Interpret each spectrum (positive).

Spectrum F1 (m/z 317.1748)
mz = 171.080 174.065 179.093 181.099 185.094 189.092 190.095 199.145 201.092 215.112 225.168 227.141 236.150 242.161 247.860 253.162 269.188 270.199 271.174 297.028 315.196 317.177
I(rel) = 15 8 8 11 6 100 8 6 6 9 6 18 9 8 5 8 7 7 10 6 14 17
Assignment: Ion formula C19H25O4+; adduct and structure open. RT = 279 s

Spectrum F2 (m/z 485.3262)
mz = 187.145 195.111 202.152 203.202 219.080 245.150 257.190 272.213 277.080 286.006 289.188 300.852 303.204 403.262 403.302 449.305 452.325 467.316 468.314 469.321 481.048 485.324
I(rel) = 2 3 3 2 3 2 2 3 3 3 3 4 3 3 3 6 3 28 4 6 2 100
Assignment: Ion formula C30H45O5+; adduct and structure open. RT = 354 s

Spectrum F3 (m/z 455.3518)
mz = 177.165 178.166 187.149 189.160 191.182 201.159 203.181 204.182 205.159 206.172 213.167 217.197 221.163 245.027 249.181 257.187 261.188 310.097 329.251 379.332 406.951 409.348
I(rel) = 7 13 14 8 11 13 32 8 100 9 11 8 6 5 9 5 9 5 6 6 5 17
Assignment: Ion formula C30H47O3+; adduct and structure open. Likely class: Prenol lipids. RT = 405 s

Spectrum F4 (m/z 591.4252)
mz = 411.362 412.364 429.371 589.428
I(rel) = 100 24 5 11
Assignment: Ion C35H59O7+, likely [M+H]+ of C35H58O7; structure open. RT = 482 s.
Possible structures for C35H58O7 [M+H]+ (probability): CCC(CCC(C)C1CCC2C3C(=O)C=C4CC(OC5OC(CO)C(O)C(O)C5O)CCC4(C)C3CCC12C)C(C)C, p=0.47; none of these, p=0.53

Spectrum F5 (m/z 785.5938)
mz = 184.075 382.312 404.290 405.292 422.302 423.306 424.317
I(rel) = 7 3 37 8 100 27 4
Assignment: Ion C52H78N2NaO2+, likely [2M+Na]+ of C26H39NO; structure open. Another ion of the same compound would help confirm this. RT = 495 s

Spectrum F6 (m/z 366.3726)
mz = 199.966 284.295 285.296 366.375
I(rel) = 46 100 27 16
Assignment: Ion C24H48NO+, likely [M+H]+ of C24H47NO; structure open. RT = 577 s.
Possible structures for C24H47NO [M+H]+ (probability): N-cyclohexyloctadecanamide, CCCCCCCCCCCCCCCCCC(=O)NC1CCCCC1, p=0.47; none of these, p=0.53

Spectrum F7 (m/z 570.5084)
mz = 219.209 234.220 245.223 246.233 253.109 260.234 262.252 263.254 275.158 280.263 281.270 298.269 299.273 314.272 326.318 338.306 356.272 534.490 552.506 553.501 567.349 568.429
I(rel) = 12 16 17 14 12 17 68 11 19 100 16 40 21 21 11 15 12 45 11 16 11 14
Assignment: Ion formula C34H68NO5+; adduct and structure open. RT = 591 s

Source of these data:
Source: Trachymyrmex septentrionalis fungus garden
Mass spectrometer: maXis
Extract: dichloromethane/methanol
Method: C18 reversed phase, ESI, maXis Q-TOF
Material: fungus garden
Study: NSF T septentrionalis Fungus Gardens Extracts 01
